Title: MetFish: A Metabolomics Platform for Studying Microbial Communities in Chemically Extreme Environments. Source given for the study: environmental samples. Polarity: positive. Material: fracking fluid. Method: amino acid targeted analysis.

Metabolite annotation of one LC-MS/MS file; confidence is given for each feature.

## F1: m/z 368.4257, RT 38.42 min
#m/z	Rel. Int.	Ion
57.0707	15	C4H9+
78.8713	3
137.0454	3
212.9498	3
219.9296	3
368.4257	100	precursor
Interpretation: Ion formula C25H54N+; adduct and structure open.

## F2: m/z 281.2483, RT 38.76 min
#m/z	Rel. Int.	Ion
55.0550	12	C4H7+
57.0707	53	C4H9+
60.0451	11
67.0552	12	C5H7+
69.0706	100	C5H9+
71.0862	40	C5H11+
81.0706	75	C6H9+
83.0864	89	C6H11+ (loss of C12H22O2)
85.1016	12	C6H13+ (loss of C12H20O2)
95.0859	50	C7H11+ (loss of C11H22O2)
95.0912	8
97.1017	55	C7H13+ (loss of C11H20O2)
107.0857	15	C8H11+ (loss of C10H22O2)
107.9533	8
109.1015	52	C8H13+ (loss of C10H20O2)
111.1172	40	C8H15+ (loss of C10H18O2)
119.0862	16	C9H11+ (loss of C9H22O2)
121.1015	19	C9H13+ (loss of C9H20O2)
123.0807	8	C8H11O+ (loss of C10H22O)
123.1170	37	C9H15+ (loss of C9H18O2)
127.0761	9	C7H11O2+ (loss of C11H22)
135.1169	15	C10H15+ (loss of C8H18O2)
137.0963	17	C9H13O+ (loss of C9H20O)
137.1323	14	C10H17+ (loss of C8H16O2)
139.1118	10	C9H15O+ (loss of C9H18O)
147.1175	11	C11H15+ (loss of C7H18O2)
150.0275	14
151.1486	10	C11H19+ (loss of C7H14O2)
161.1324	15
172.0760	43
175.1490	15
179.1433	9	C12H19O+ (loss of C6H14O)
245.2271	15	C18H29+ (loss of 2 H2O)
254.7452	9
263.2366	18
266.0901	57
Interpretation: Ion formula C18H33O2+; adduct and structure open.

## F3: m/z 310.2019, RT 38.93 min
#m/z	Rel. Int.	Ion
55.0551	4
57.0707	39	C4H9+
59.0499	8	C3H7O+
62.9597	3
67.0549	3
69.0706	22	C5H9+
71.0863	51	C5H11+
81.0705	12	C6H9+
83.0862	21	C6H11+
85.1021	4	C6H13+
91.0545	3
93.0703	4	C7H9+
95.0863	18	C7H11+
97.1015	16	C7H13+
99.0811	3
105.0341	18	C7H5O+
109.1017	31	C8H13+
111.1172	15	C8H15+ (loss of C9H13NO4)
121.1018	9	C9H13+ (loss of C8H15NO4)
123.1172	21	C9H15+ (loss of C8H13NO4)
135.0443	4
135.1171	4	C10H15+ (loss of C7H13NO4)
137.1328	10	C10H17+ (loss of C7H11NO4)
146.0968	3
149.1323	5	C11H17+ (loss of C6H11NO4)
151.1481	11	C11H19+ (loss of C6H9NO4)
157.0886	8
161.0965	13	C11H13O+ (loss of C6H15NO3)
170.0963	3
172.0762	33
174.0915	14
181.0499	100	C9H9O4+ (loss of C8H19N)
182.0529	5
203.0941	3
234.0588	3
293.1748	3
Interpretation: Likely formula C17H24O4 ([M+NH4]+, ion C17H28NO4+).

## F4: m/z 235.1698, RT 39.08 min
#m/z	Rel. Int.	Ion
55.0551	2
57.0707	40	C4H9+ (loss of C11H14O2)
59.0499	3
59.9910	2
67.0551	2
71.0863	30	C5H11+ (loss of C10H12O2)
79.0550	25	C6H7+ (loss of C9H16O2)
81.0706	7	C6H9+ (loss of C9H14O2)
88.0222	25
89.0605	2
92.9658	2
95.0861	4
97.1012	2
100.8939	2
101.0602	4
107.0860	3
109.1016	4
111.1169	2
116.0533	16
119.0867	2
123.0445	100	C7H7O2+ (loss of C8H16)
124.0479	4
143.9935	2
145.0891	2
157.0760	13
171.0921	2
172.0997	8
172.1157	18
173.0813	8
204.1301	3
217.1073	12
217.1956	4
219.0480	2
220.0253	3
235.1696	28	precursor
Interpretation: Likely formula C15H22O2 ([M+H]+, ion C15H23O2+). Class: Benzene and substituted derivatives.
Structure candidates for C15H22O2 [M+H]+, most likely first: Octyl benzoate, CCCCCCCCOC(=O)c1ccccc1: 31%; 2-Ethylhexyl benzoate, CCCCC(CC)COC(=O)c1ccccc1: 25%; 5-methylheptyl benzoate, CCC(C)CCCCOC(=O)c1ccccc1: 4%; none of these: 40%

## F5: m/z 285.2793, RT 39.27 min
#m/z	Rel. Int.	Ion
55.0550	9	C4H7+
57.0342	2
57.0708	68	C4H9+
67.0549	10	C5H7+
69.0707	100	C5H9+
70.0738	3
71.0500	13	C4H7O+
71.0863	46	C5H11+
81.0706	31	C6H9+
82.0737	2
83.0863	52	C6H11+
84.0894	2
85.0654	2
85.1019	39	C6H13+
89.0604	3
95.0862	30	C7H11+ (loss of C11H26O2)
97.1019	34	C7H13+ (loss of C11H24O2)
98.1049	2
99.0810	12	C6H11O+ (loss of C12H26O)
109.1016	40	C8H13+ (loss of C10H24O2)
110.1055	2
111.1174	33	C8H15+ (loss of C10H22O2)
112.1209	2
113.0965	3
116.9575	2
119.9941	5
121.1012	2
123.1172	58	C9H15+ (loss of C9H22O2)
124.1205	2
125.1327	8	C9H17+ (loss of C9H20O2)
130.9385	3
133.1019	2
137.1329	11	C10H17+ (loss of C8H20O2)
151.1484	3
165.1639	7
240.2318	9
Interpretation: Likely formula C18H36O2 ([M+H]+, ion C18H37O2+).

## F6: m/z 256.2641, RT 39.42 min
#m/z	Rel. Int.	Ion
57.0708	31	C4H9+ (loss of C12H25NO)
62.9402	3
69.0707	14	C5H9+ (loss of C11H25NO)
71.0862	20	C5H11+ (loss of C11H23NO)
81.0706	14	C6H9+ (loss of C10H25NO)
83.0862	15	C6H11+ (loss of C10H23NO)
85.1020	7	C6H13+ (loss of C10H21NO)
89.0603	5
95.0861	16	C7H11+ (loss of C9H23NO)
97.1017	8	C7H13+ (loss of C9H21NO)
103.0760	3
121.1021	4	C9H13+ (loss of C7H21NO)
135.1169	5	C10H15+ (loss of C6H19NO)
168.8248	3
209.9206	3
219.2111	4
256.2638	100	precursor
Interpretation: Ion formula C16H34NO+; adduct and structure open.

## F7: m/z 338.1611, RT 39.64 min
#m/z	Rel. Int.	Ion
55.0549	5	C4H7+
57.0707	7	C4H9+
69.0705	17	C5H9+
71.0860	5	C5H11+
81.0706	6	C6H9+
83.0862	12	C6H11+
95.0861	5	C7H11+
97.1016	14	C7H13+
111.1174	4	C8H15+
167.9940	100
198.0284	3
226.8309	3
320.1495	15	C17H22NO5+ (loss of H2O)
Interpretation: Ion C17H24NO6+; neutral C17H23NO6, RDBE 7; structure open.

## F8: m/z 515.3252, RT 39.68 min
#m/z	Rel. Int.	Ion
57.0708	35	C4H9+
71.0864	26	C5H11+
83.0863	4	C6H11+
85.1019	15	C6H13+
89.0604	100	C4H9O2+
133.0863	34	C6H13O3+
177.1118	3
197.9918	3
214.7662	4
244.9194	3
Interpretation: Ion formula C24H51O9S+; adduct and structure open. This ion alone may not settle the call.

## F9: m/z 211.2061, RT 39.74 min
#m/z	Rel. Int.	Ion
53.0032	3
55.0550	4
57.0708	100	C4H9+ (loss of C10H18O)
58.0739	3
67.0551	24	C5H7+ (loss of C9H20O)
69.0707	23	C5H9+ (loss of C9H18O)
71.0500	2
71.0863	75	C5H11+ (loss of C9H16O)
72.0170	2
81.0705	31	C6H9+ (loss of C8H18O)
83.0862	5	C6H11+ (loss of C8H16O)
85.1019	40	C6H13+ (loss of C8H14O)
95.0862	58	C7H11+ (loss of C7H16O)
97.1018	4	C7H13+ (loss of C7H14O)
105.0337	5
109.1017	20	C8H13+ (loss of C6H14O)
111.1177	4
123.1175	4
149.0600	21
175.1478	3
Interpretation: Ion formula C14H27O+; adduct and structure open.

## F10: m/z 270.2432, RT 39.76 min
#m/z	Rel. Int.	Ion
55.0551	5	C4H7+
57.0708	100	C4H9+
59.0499	7	C3H7O+
65.9753	4
67.0551	9	C5H7+
69.0707	38	C5H9+
71.0864	86	C5H11+ (loss of C11H21NO2)
81.0704	18	C6H9+ (loss of C10H23NO2)
83.0496	4	C5H7O+ (loss of C11H25NO)
83.0863	30	C6H11+ (loss of C10H21NO2)
85.0650	5	C5H9O+ (loss of C11H23NO)
85.1019	69	C6H13+ (loss of C10H19NO2)
89.0605	29
95.0863	45	C7H11+ (loss of C9H21NO2)
97.1016	21	C7H13+ (loss of C9H19NO2)
103.0757	25	C5H11O2+ (loss of C11H21N)
109.1016	18	C8H13+ (loss of C8H19NO2)
111.1169	7	C8H15+ (loss of C8H17NO2)
117.0916	5	C6H13O2+ (loss of C10H19N)
123.1168	8	C9H15+ (loss of C7H17NO2)
135.1169	5	C10H15+ (loss of C6H17NO2)
149.1326	4
161.1317	4
229.2171	65	C14H29O2+ (loss of C2H3N)
230.2191	6
240.2337	4	C15H30NO+ (loss of CH2O)
244.7439	4
247.9262	20
Interpretation: Ion formula C16H32NO2+; adduct and structure open.

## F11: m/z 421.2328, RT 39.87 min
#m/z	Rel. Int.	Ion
79.9962	4
89.0603	7	C4H9O2+
95.9741	4
133.0865	4	C6H13O3+
146.9819	9	C2H5NaO4P+
149.0240	6
171.1383	100	C10H19O2+
172.1414	7
221.0560	6	C6H15NaO5P+
321.1441	21	C12H27NaO6P+ (loss of C6H12O)
390.7825	5
421.2328	37	precursor
Interpretation: Likely formula C18H39O7P ([M+Na]+, ion C18H39NaO7P+).
Structure candidates for C18H39O7P [M+Na]+, most likely first: Tri(butoxyethyl)phosphate, CCCCOCCOP(=O)(OCCOCCCC)OCCOCCCC: 43%; tris[2-(2-methylpropoxy)ethyl] phosphate, CC(C)COCCOP(=O)(OCCOCC(C)C)OCCOCC(C)C: 3%; none of these: 54%

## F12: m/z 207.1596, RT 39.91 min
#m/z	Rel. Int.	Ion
57.0707	6	C4H9+ (loss of C6H14O4)
59.0500	60	C3H7O+ (loss of C7H16O3)
60.0485	3
71.0863	4
73.0656	100	C4H9O+ (loss of C6H14O3)
95.0862	12	C7H11+ (loss of C3H12O4)
100.0245	4
109.1013	3
149.0248	3
Interpretation: Tentative composition C10H23O4+.
Structure candidates for C10H22O4 [M+H]+, most likely first: COCC(C)OCC(C)OCC(C)O: 34%; 1-[2-(2-methoxypropoxy)propoxy]propan-2-ol, COC(C)COC(C)COCC(C)O: 3%; none of these: 63%
